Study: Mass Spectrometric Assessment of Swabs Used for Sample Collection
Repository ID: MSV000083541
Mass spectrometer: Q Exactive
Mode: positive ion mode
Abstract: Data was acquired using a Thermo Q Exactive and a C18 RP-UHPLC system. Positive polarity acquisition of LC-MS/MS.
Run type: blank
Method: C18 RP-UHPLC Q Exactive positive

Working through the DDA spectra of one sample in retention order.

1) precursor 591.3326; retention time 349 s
73.0288	139	C3H5O2+
79.0545	136	C6H7+
81.0701	131	C6H9+
87.0442	265	C4H7O2+
89.0599	999	C4H9O2+
95.0855	111	C7H11+
133.0862	423
177.1128	120
309.2791	158	C20H37O2+
591.3381	368	C27H52NaO12+ (precursor)
Interpretation: Likely formula C27H52O12 ([M+Na]+, ion C27H52NaO12+). Likely class: Carboxylic acids and derivatives. Another ion of the same compound would help confirm this. Estimated probability 0.92.

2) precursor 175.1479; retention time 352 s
55.0548	163	C4H7+
69.0702	278	C5H9+
81.0701	255	C6H9+ loss of C7H10
91.0543	421	C7H7+ loss of C6H12
95.0856	238	C7H11+ loss of C6H8
105.0700	615	C8H9+ loss of C5H10
119.0856	999	C9H11+ loss of C4H8
133.1013	606
147.1169	207	C11H15+ loss of C2H4
175.1483	940	C13H19+ (precursor)
Interpretation: The ion is C13H19+. Estimated probability 1.00.

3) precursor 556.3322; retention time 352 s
57.0704	81	C4H9+
71.0858	57	C5H11+
73.0288	38
85.1014	64	C6H13+
87.0442	476	C4H7O2+
89.0598	275	C4H9O2+
133.0860	95
171.1381	999	C10H19O2+
172.1416	45
177.1123	20
Interpretation: Likely formula C25H46O12 ([M+NH4]+, ion C25H50NO12+). Estimated probability 0.93.

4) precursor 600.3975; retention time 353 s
57.0704	136	C4H9+
71.0858	97	C5H11+
73.0288	91	C3H5O2+
81.0701	51	C6H9+
85.1013	79	C6H13+
87.0442	524	C4H7O2+
89.0599	503	C4H9O2+
133.0860	173
171.1382	999	C10H19O2+
172.1417	53
Interpretation: Likely formula C28H54O12 ([M+NH4]+, ion C28H58NO12+). Likely class: Fatty Acyls. Estimated probability 0.92.
Chance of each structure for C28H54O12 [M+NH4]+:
  CCCCCCCC(=O)OCCOCCOCCOCCOCCOCCOCCOCCOCCOC(C)=O (0.10)
  CCCCCCCC(=O)OCCOCCOCCOCCOCCOCCOCCOCCOCCC(=O)OC (0.09)
  CCCCC(CC)C(=O)OCCOCCOCCOCCOCCOCCOCCOCCOCCOC(C)=O (0.05)
  none of these (0.76)

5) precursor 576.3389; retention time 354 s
89.0598	372	C4H9O2+
95.0856	357	C7H11+
119.0856	368	C9H11+
133.1012	394
145.1013	471	C11H13+
159.1170	506	C12H15+
185.1326	479	C14H17+
201.1639	999	C15H21+
241.1951	602	C18H25+
259.2057	693	C18H27O+
Interpretation: Likely formula C28H46O11 ([M+NH4]+, ion C28H50NO11+). Estimated probability 0.81.

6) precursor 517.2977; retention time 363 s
89.0597	8	C4H9O2+
199.1696	16	C12H23O2+
305.1567	21	C12H26NaO7+
319.1369	31	C12H24NaO8+
345.1526	8	C14H26NaO8+
363.1630	137	C14H28NaO9+
364.1664	8
459.2929	118	C22H44NaO8+ loss of C2H2O2
460.2961	11
517.2985	999	C24H46NaO10+ (precursor)
Interpretation: Likely formula C24H46O10 ([M+Na]+, ion C24H46NaO10+). Likely class: Carboxylic acids and derivatives. Estimated probability 0.99.
Chance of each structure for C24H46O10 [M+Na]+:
  CCCCCCCCCC(=O)OCCOCCOCCOCCOCCOCCOCC(=O)O (0.45)
  none of these (0.55)

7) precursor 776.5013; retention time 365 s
73.0287	84	C3H5O2+
79.0544	100	C6H7+
81.0337	106	C5H5O+
81.0702	96	C6H9+
87.0442	162	C4H7O2+
89.0598	599	C4H9O2+
103.0391	229	C4H7O3+
133.0861	273
199.1695	999	C12H23O2+
257.1749	452	C14H25O4+
Interpretation: Likely formula C36H70O16 ([M+NH4]+, ion C36H74NO16+). Likely class: Carboxylic acids and derivatives. Estimated probability 0.92.
Chance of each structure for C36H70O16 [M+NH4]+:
  CCCCCCCCCC(=O)OCCOCCOCCOCCOCCOCCOCCOCCOCCOCCOCCOCCOCC(=O)O (0.45)
  CCCCCCCCCC(=O)OCCOC(=O)COCCOCCOCCOCCOCCOCCOCCOCCOCCOCCOCCO (in silico) (0.05)
  none of these (0.50)

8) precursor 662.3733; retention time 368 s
89.0598	818	C4H9O2+
95.0856	310	C7H11+
131.0856	372	C10H11+
133.0860	368
145.1014	499	C11H13+
159.1169	364	C12H15+
227.1797	472	C17H23+
227.2011	582	C14H27O2+
267.2105	308	C20H27+
285.2212	999	C20H29O+
Interpretation: Likely formula C32H52O13 ([M+NH4]+, ion C32H56NO13+). Estimated probability 0.91.

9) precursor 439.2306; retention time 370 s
81.0701	224	C6H9+
93.0700	164	C7H9+
95.0856	305	C7H11+
107.0856	256	C8H11+
121.1012	303	C9H13+
135.1169	171	C10H15+
177.1638	292	C13H21+
319.1882	322	C17H28NaO4+
379.2091	754	C19H32NaO6+ loss of C2H4O2
439.2292	999	C21H36NaO8+ (precursor)
Interpretation: Likely formula C21H36O8 ([M+Na]+, ion C21H36NaO8+). Likely class: Carboxylic acids and derivatives. Estimated probability 0.96.

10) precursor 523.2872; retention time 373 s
73.0287	275	C3H5O2+
81.0703	190	C6H9+
87.0443	394	C4H7O2+
89.0599	999	C4H9O2+
95.0857	197	C7H11+
133.0860	374
343.2244	290	C20H32NaO3+
403.2468	296
463.2694	388	C26H39O7+ loss of H5NaO2
523.2885	683	C26H44NaO9+ (precursor)
Interpretation: Likely formula C26H44O9 ([M+Na]+, ion C26H44NaO9+). Estimated probability 0.97.

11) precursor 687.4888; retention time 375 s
57.0704	188	C4H9+
71.0859	214	C5H11+
73.0652	93	C4H9O+
85.1014	234	C6H13+
87.0443	123	C4H7O2+
89.0599	999	C4H9O2+
117.0912	84	C6H13O2+
133.0861	381
177.1125	83
447.3477	33
Interpretation: Likely formula C34H70O13 ([M+H]+, ion C34H71O13+). Likely class: Organooxygen compounds. Estimated probability 0.95.
Chance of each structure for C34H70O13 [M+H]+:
  CCCCCCCCCCOCCOCCOCCOCCOCCOCCOCCOCCOCCOCCOCCOCCO (0.48)
  none of these (0.52)

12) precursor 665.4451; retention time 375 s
57.0704	20	C4H9+
73.0288	39	C3H5O2+
73.0652	19	C4H9O+
80.0547	20
87.0443	36	C4H7O2+
89.0599	152	C4H9O2+
102.0677	18
133.0862	68
177.1124	23
665.4462	999	C32H66NaO12+ (precursor)
Interpretation: Likely formula C32H66O12 ([M+Na]+, ion C32H66NaO12+). Likely class: Organooxygen compounds. Another ion of the same compound would help confirm this. Estimated probability 0.91.

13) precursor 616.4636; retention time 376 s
57.0705	169	C4H9+
71.0859	213	C5H11+
73.0652	80	C4H9O+
85.1014	244	C6H13+
87.0443	85	C4H7O2+
89.0599	999	C4H9O2+
117.0911	72	C6H13O2+
133.0861	438
177.1125	115
229.2166	43	C14H29O2+
Interpretation: Level 3: related to the [M+NH4]+ ion of Polidocanol, CCCCCCCCCCCCOCCOCCOCCOCCOCCOCCOCCOCCOCCO, with +O (+15.9949 Da). (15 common, 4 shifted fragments) That gives C30H62O11 ([M+NH4]+). Probably an extra oxygen (hydroxylated or oxidized form); the site is not known. Treat the relationship as a lead only.

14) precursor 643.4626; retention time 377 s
57.0705	190	C4H9+
71.0859	225	C5H11+
73.0652	92	C4H9O+
85.1014	240	C6H13+
87.0443	107	C4H7O2+
89.0599	999	C4H9O2+
117.0912	81	C6H13O2+
133.0862	383
141.1639	26
177.1124	78
Interpretation: The ion is C32H67O12+. Likely class: Organooxygen compounds. Estimated probability 0.98.

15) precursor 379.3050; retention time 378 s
57.0704	236	C4H9+
71.0859	255	C5H11+
73.0651	49	C4H9O+
83.0858	35
85.1014	273	C6H13+
89.0598	999	C4H9O2+
107.0704	25
133.0861	333
177.1124	44
239.1492	44	C10H23O6+
Interpretation: The ion is C20H43O6+. Likely class: Organooxygen compounds. Estimated probability 1.00.

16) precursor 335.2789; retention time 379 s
57.0704	233	C4H9+
71.0859	261	C5H11+
73.0651	38
85.1014	263	C6H13+
89.0598	999
107.0704	48	C4H11O3+
133.0861	278
151.0967	38
177.1123	44
195.1230	110	C8H19O5+
Interpretation: The ion is C18H39O5+. Likely class: Organooxygen compounds. Estimated probability 1.00.

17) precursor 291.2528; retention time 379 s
57.0705	294	C4H9+
71.0859	291	C5H11+
73.0652	21
83.0858	23
85.1014	268	C6H13+
89.0599	999
99.1171	15
107.0705	53	C4H11O3+
133.0861	146
151.0968	189	C6H15O4+
Interpretation: Likely formula C16H34O4 ([M+H]+, ion C16H35O4+). Likely class: Organooxygen compounds. Estimated probability 0.99.
Chance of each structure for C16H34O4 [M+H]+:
  2-[2-(2-decoxyethoxy)ethoxy]ethanol, CCCCCCCCCCOCCOCCOCCO (0.54)
  2-[2-(2-decan-2-yloxyethoxy)ethoxy]ethanol, CCCCCCCCC(C)OCCOCCOCCO (0.04)
  none of these (0.42)

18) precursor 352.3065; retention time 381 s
57.0705	147	C4H9+
71.0860	159	C5H11+
73.0288	230	C3H5O2+
80.0548	122
85.1015	154	C6H13+
87.0443	122	C4H7O2+
89.0599	999
133.0862	417
195.1230	175	C8H19O5+
335.2794	168	C18H39O5+ loss of NH3
Interpretation: Likely formula C18H38O5 ([M+NH4]+, ion C18H42NO5+). Likely class: Organooxygen compounds. Estimated probability 0.95.
Chance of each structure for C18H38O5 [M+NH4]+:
  2-[2-[2-(2-decoxyethoxy)ethoxy]ethoxy]ethanol, CCCCCCCCCCOCCOCCOCCOCCO (0.37)
  2-[2-[2-[2-(8-methylnonoxy)ethoxy]ethoxy]ethoxy]ethanol, CC(C)CCCCCCCOCCOCCOCCOCCO (0.05)
  none of these (0.58)

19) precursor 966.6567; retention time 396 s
57.0704	20
73.0651	16
87.0442	61	C4H7O2+
89.0599	286	C4H9O2+
95.0857	17
117.0911	15
133.0861	147
177.1125	32
227.2010	999	C14H27O2+
228.2044	56
Interpretation: Likely formula C46H92O19 ([M+NH4]+, ion C46H96NO19+). Estimated probability 0.94.
Chance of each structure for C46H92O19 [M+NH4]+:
  CCCCCCCCCCCC(=O)OCCOCCOCCOCCOCCOCCOCCOCCOCCOCCOCCOCCOCCOCCOCCOCCOCCO (in silico) (0.19)
  none of these (0.81)

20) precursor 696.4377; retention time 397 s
73.0652	25
87.0443	184	C4H7O2+
89.0599	999	C4H9O2+
90.0631	20
107.0704	22
131.0706	46	C6H11O3+
133.0862	504
175.0968	26
177.1125	119
447.3479	27
Interpretation: [M+NH4]+ of C30H62O16: HO-PEG15-OH, OCCOCCOCCOCCOCCOCCOCCOCCOCCOCCOCCOCCOCCOCCOCCO, or an isomer much like it. Likely class: Organooxygen compounds. Estimated probability 0.92.
Chance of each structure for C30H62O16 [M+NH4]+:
  HO-PEG15-OH, OCCOCCOCCOCCOCCOCCOCCOCCOCCOCCOCCOCCOCCOCCOCCO (0.45)
  none of these (0.55)

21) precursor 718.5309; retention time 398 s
57.0704	224	C4H9+
71.0859	210	C5H11+
73.0652	78	C4H9O+
85.1014	194	C6H13+
87.0443	110	C4H7O2+
89.0599	999	C4H9O2+
99.1170	33
117.0912	74	C6H13O2+
133.0861	478
177.1124	136
Interpretation: Likely formula C35H72O13 ([M+NH4]+, ion C35H76NO13+). Likely class: Organooxygen compounds. Estimated probability 0.99.
Chance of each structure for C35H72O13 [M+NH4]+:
  CCCCCCCCCCCOCCOCCOCCOCCOCCOCCOCCOCCOCCOCCOCCOCCO (0.48)
  none of these (0.52)

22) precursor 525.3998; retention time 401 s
57.0704	214	C4H9+
71.0859	186	C5H11+
73.0651	53	C4H9O+
85.1014	191	C6H13+
87.0442	50	C4H7O2+
89.0598	999	C4H9O2+
99.1170	34
117.0911	36
133.0861	419
177.1124	84
Interpretation: The ion is C27H57O9+. Likely class: Organooxygen compounds. Estimated probability 0.99.

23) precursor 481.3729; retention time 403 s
57.0704	247	C4H9+
71.0859	207	C5H11+
73.0651	52	C4H9O+
85.1014	204	C6H13+
87.0442	36
89.0599	999	C4H9O2+
117.0911	32
133.0861	384
177.1124	76
447.3473	30
Interpretation: Likely formula C25H52O8 ([M+H]+, ion C25H53O8+). Likely class: Organooxygen compounds. Estimated probability 0.97.
Chance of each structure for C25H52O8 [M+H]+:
  CCCCCCCCCCCOCCOCCOCCOCCOCCOCCOCCO (0.30)
  none of these (0.70)

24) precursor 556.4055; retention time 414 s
57.0704	270	C4H9+
71.0858	311	C5H11+
73.0287	773	C3H5O2+
73.0651	96	C4H9O+
85.1013	337	C6H13+
87.0442	83	C4H7O2+
89.0598	999	C4H9O2+
117.0911	70	C6H13O2+
133.0860	467
177.1122	128
Interpretation: Likely formula C27H54O10 ([M+NH4]+, ion C27H58NO10+). Estimated probability 0.96.

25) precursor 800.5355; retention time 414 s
81.0700	33
87.0441	42	C4H7O2+
89.0598	137	C4H9O2+
133.0861	69
199.1694	999	C12H23O2+
200.1727	55
215.1281	433	C11H19O4+
259.1538	46	C13H23O5+
324.2615	37
325.2737	56	C20H37O3+
Interpretation: Likely formula C39H74O15 ([M+NH4]+, ion C39H78NO15+). Likely class: Fatty Acyls. Estimated probability 0.94.
Chance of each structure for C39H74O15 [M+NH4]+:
  CCCCCCCCCC(=O)OCCOCCOCCOCCOCCOCCOCCOCCOCCOCCOC(=O)CCCCCCCC(=O)O (in silico) (0.10)
  none of these (0.90)

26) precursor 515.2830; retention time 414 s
57.0704	272	C4H9+
71.0859	240	C5H11+
73.0288	387	C3H5O2+
73.0651	92	C4H9O+
85.1014	216	C6H13+
87.0442	279	C4H7O2+
89.0598	999	C4H9O2+
133.0861	448
177.1124	141
515.2793	308	C24H44NaO10+ (precursor)
Interpretation: Likely formula C24H44O10 ([M+Na]+, ion C24H44NaO10+). Likely class: Carboxylic acids and derivatives. Estimated probability 0.93.

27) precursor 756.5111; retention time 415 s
73.0287	34
81.0702	32
87.0443	55	C4H7O2+
89.0599	138	C4H9O2+
125.0963	33
133.0862	70
199.1695	999	C12H23O2+
200.1729	64
215.1282	442	C11H19O4+
259.1543	44	C13H23O5+
Interpretation: Likely formula C37H70O14 ([M+NH4]+, ion C37H74NO14+). Estimated probability 0.97.

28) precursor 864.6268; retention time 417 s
57.0704	233	C4H9+
71.0859	207	C5H11+
73.0652	92	C4H9O+
85.1014	159	C6H13+
87.0443	198	C4H7O2+
89.0599	999	C4H9O2+
117.0911	82	C6H13O2+
131.0706	45	C6H11O3+
133.0861	438
177.1121	111
Interpretation: Likely formula C42H86O16 ([M+NH4]+, ion C42H90NO16+). Likely class: Organooxygen compounds. Estimated probability 0.91.
Chance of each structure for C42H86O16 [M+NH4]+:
  CCCCCCCCCCCCOCCOCCOCCOCCOCCOCCOCCOCCOCCOCCOCCOCCOCCOCCOCCO (0.30)
  none of these (0.70)

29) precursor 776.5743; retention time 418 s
57.0704	240	C4H9+
71.0859	207	C5H11+
73.0651	98	C4H9O+
85.1014	152	C6H13+
87.0442	150	C4H7O2+
89.0599	999	C4H9O2+
117.0911	81	C6H13O2+
133.0861	428
177.1124	129
447.3481	38
Interpretation: Likely formula C38H78O14 ([M+NH4]+, ion C38H82NO14+). Likely class: Organooxygen compounds. Estimated probability 0.93.
Chance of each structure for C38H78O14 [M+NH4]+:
  CCCCCCCCCCCCOCCOCCOCCOCCOCCOCCOCCOCCOCCOCCOCCOCCOCCO (0.47)
  none of these (0.53)

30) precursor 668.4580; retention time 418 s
57.0704	53	C4H9+
71.0859	58	C5H11+
73.0287	64	C3H5O2+
87.0442	94	C4H7O2+
89.0599	295	C4H9O2+
133.0861	133
199.1695	999	C12H23O2+
200.1731	50
215.1282	510	C11H19O4+
325.2744	88	C20H37O3+
Interpretation: Likely formula C33H62O12 ([M+NH4]+, ion C33H66NO12+). Likely class: Fatty Acyls. Estimated probability 1.00.
Chance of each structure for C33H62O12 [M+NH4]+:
  CCCCCCCCCC(=O)OCCOCCOCCOCCOCCOCCOCCOC(=O)CCCCCCCC(=O)O (in silico) (0.12)
  C#CCOCCOCCOCCOCCOCCOCCOCCOCCOCCOCCOC(=O)CCCCCCCCC (0.04)
  none of these (0.84)

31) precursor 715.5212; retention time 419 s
57.0704	250	C4H9+
71.0859	212	C5H11+
73.0651	87	C4H9O+
85.1013	140	C6H13+
87.0442	169	C4H7O2+
89.0598	999	C4H9O2+
117.0911	85	C6H13O2+
133.0861	428
177.1124	82
309.2789	62	C20H37O2+
Interpretation: Likely formula C36H74O13 ([M+H]+, ion C36H75O13+). Likely class: Organooxygen compounds. Estimated probability 0.95.
Chance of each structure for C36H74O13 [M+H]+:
  CCCCCCCCCCCCOCCOCCOCCOCCOCCOCCOCCOCCOCCOCCOCCOCCO (0.49)
  none of these (0.51)

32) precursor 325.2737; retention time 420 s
57.0705	110	C4H9+
67.0545	54	C5H7+
69.0703	82	C5H9+
71.0858	90	C5H11+
81.0702	123	C6H9+
83.0858	77	C6H11+
95.0859	93	C7H11+
97.1013	61	C7H13+
109.1014	60	C8H13+
325.2737	999	C20H37O3+ (precursor)
Interpretation: The ion is C20H37O3+. Estimated probability 0.95.

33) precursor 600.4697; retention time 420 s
57.0704	182	C4H9+
71.0859	170	C5H11+
73.0288	127
85.1013	214	C6H13+
87.0442	249	C4H7O2+
89.0598	999	C4H9O2+
133.0861	549
177.1127	158
227.2005	196
228.2039	89
Interpretation: [M+NH4]+ of C30H62O10. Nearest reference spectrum Polidocanol, CCCCCCCCCCCCOCCOCCOCCOCCOCCOCCOCCOCCOCCO; the fit is partial, so an isomer is as likely. Branching and double-bond position are not determined by this spectrum. Belongs to Organic oxygen compounds / Organooxygen compounds.

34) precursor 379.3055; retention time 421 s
57.0704	240	C4H9+
71.0859	246	C5H11+
83.0859	63	C6H11+
85.1014	260	C6H13+
87.0444	23
89.0599	999	C4H9O2+
117.0912	23
133.0861	338
177.1132	53
239.1500	23
Interpretation: The ion is C20H43O6+. Likely class: Organooxygen compounds. Estimated probability 1.00.

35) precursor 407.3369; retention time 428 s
57.0704	278	C4H9+
69.0703	24	C5H9+
71.0859	269	C5H11+
73.0651	49	C4H9O+
85.1013	186	C6H13+
89.0598	999
107.0704	33
133.0860	370
177.1124	51
239.1489	49	C10H23O6+
Interpretation: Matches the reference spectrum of Laureth-5. Formula C22H46O6, ion [M+H]+, structure O(CCO)CCOCCOCCOCCOCCCCCCCCCCCC. Branching and double-bond position are not determined by this spectrum. (Organic oxygen compounds > Organooxygen compounds)

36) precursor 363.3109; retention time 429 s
57.0704	299	C4H9+
71.0859	265	C5H11+
73.0651	38	C4H9O+
85.1014	183	C6H13+
89.0598	999
107.0704	58	C4H11O3+
133.0861	307
151.0966	42	C6H15O4+
177.1122	48
195.1229	120	C8H19O5+
Interpretation: Putatively 3,6,9,12-Tetraoxatetracosan-1-ol (C20H42O5, [M+H]+): CCCCCCCCCCCCOCCOCCOCCOCCO The spectrum does not place double bonds or branches.

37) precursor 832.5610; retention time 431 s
57.0704	44	C4H9+
71.0859	34
73.0287	94	C3H5O2+
85.1013	38
87.0442	744	C4H7O2+
89.0598	144	C4H9O2+
115.0755	118	C6H11O2+
133.0861	61
227.2009	999	C14H27O2+
228.2047	64
Interpretation: Likely formula C40H78O16 ([M+NH4]+, ion C40H82NO16+). Likely class: Fatty Acyls. Estimated probability 0.93.
Chance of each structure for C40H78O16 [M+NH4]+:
  CCCCCCCCCCCC(=O)OCCOCCOCCOCCOCCOCCOCCOCCOCCOCCOCCOCCOCCOC(C)=O (in silico) (0.14)
  CCCCCCCCCCCC(=O)OCCOCCOCCOCCOCCOCCOCCOCCOCCOCCOCCOCCOCCC(=O)OC (0.03)
  none of these (0.83)

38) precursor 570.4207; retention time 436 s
57.0704	313	C4H9+
71.0859	260	C5H11+
73.0287	945	C3H5O2+
73.0651	84	C4H9O+
85.1013	245	C6H13+
89.0598	999	C4H9O2+
133.0860	464
177.1124	148
227.2007	79	C14H27O2+
255.2319	77	C16H31O2+
Interpretation: Likely formula C28H56O10 ([M+NH4]+, ion C28H60NO10+). Estimated probability 0.89.
Chance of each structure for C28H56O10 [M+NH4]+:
  CCCCCCCCCCCC(=O)OCCOCCOCCOCCOCCOCCOCCOCCO (0.25)
  none of these (0.75)
